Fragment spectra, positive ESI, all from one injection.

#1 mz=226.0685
84.081 (5) <C5H10N+>
90.977 (5)
94.065 (100) <C6H8N+>
95.068 (12)
130.086 (2)
209.128 (11)
226.069 (88) <C8H13NNaO5+ (precursor)>
Annotation: The ion is C8H13NNaO5+. This ion alone may not settle the call. Retention time: 0.3 min.

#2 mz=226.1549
70.065 (17) <C4H8N+>
84.044 (2)
84.081 (11) <C5H10N+>
101.060 (2)
108.044 (3)
110.071 (11) <C5H8N3+>
111.044 (2)
125.071 (17) <C6H9N2O+>
126.055 (4)
153.066 (2)
156.077 (7) <C6H10N3O2+>
181.097 (6) <C9H13N2O2+>
181.133 (6) <C10H17N2O+>
208.096 (4)
209.093 (9)
209.128 (100) <C11H17N2O2+>
210.132 (5)
226.156 (52) <C11H20N3O2+ (precursor)>
Annotation: The ion is C11H20N3O2+. Retention time: 0.4 min.

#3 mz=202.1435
69.070 (4) <C5H9+>
70.065 (6) <C4H8N+>
72.081 (12)
84.081 (3) <C5H10N+>
85.089 (3)
86.096 (20) <C5H12N+>
87.068 (2)
88.076 (10) <C4H10NO+>
100.076 (2) <C5H10NO+>
114.055 (4)
114.091 (11) <C6H12NO+>
128.107 (2)
132.102 (3)
138.128 (4)
156.138 (100) <C9H18NO+>
157.143 (4)
184.133 (2)
185.165 (4)
202.144 (11) <C10H20NO3+ (precursor)>
Annotation: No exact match. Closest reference: 2-methyl-2-(piperidin-1-yl)propanoic acid, CC(C)(C(=O)O)N1CCCCC1 ([M+H]+ 172.1332), shifted by +30.0106 (+CH2O). 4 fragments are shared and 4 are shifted. Formula C10H19NO3, [M+H]+. Treat the relationship as a lead only. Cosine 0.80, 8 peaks. Retention time: 0.4 min.

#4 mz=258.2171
70.065 (3) <C4H8N+>
72.081 (5) <C4H10N+>
84.081 (5) <C5H10N+>
86.060 (5)
86.097 (3)
100.076 (27) <C5H10NO+>
114.091 (100) <C6H12NO+>
115.094 (3)
128.107 (22) <C7H14NO+>
142.123 (3) <C8H16NO+>
152.071 (3)
164.023 (3)
212.126 (4)
234.951 (2)
241.191 (4) <C13H25N2O2+>
258.217 (81) <C13H28N3O2+ (precursor)>
Annotation: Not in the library, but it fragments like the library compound (CCCC(=O)NCCCCNCCCN) offset by +42.0106 = +C2H2O. 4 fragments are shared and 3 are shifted. Likely C13H27N3O2, observed as [M+H]+. The link is tentative. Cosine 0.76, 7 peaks. Retention time: 0.5 min.

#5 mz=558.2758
59.050 (3)
69.034 (4) <C4H5O+>
70.065 (3)
72.081 (13) <C4H10N+>
81.034 (7) <C5H5O+>
84.081 (5) <C5H10N+>
85.028 (17) <C4H5O2+>
86.096 (3)
87.044 (4) <C4H7O2+>
97.028 (15) <C5H5O2+>
99.044 (4) <C5H7O2+>
101.060 (5) <C5H9O2+>
102.091 (2)
103.039 (2)
113.060 (9) <C6H9O2+>
118.086 (16) <C5H12NO2+>
120.081 (8) <C8H10N+>
127.039 (6) <C6H7O3+>
130.086 (10) <C6H12NO2+>
136.062 (8)
143.058 (2)
143.070 (16) <C7H11O3+>
150.092 (5) <C9H12NO+>
155.070 (5) <C8H11O3+>
166.086 (9) <C9H12NO2+>
185.081 (5) <C9H13O4+>
196.097 (14) <C10H14NO3+>
198.112 (9) <C10H16NO3+>
216.123 (35) <C10H18NO4+>
226.108 (4) <C11H16NO4+>
234.134 (16) <C10H20NO5+>
244.118 (40) <C11H18NO5+>
245.121 (2)
262.128 (100) <C11H20NO6+>
263.131 (5)
276.075 (2)
Annotation: The ion is C23H44NO14+. Retention time: 0.5 min.

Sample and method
Species: Homo sapiens
Instrument: Q Exactive
Study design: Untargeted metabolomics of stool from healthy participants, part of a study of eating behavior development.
Material: stool
Extract: ethanol-water (9:1)
Method: C18 RP-UHPLC, Q Exactive, positive mode
Clinical group: healthy
Study: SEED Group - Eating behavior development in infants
Tags: Metabolomics
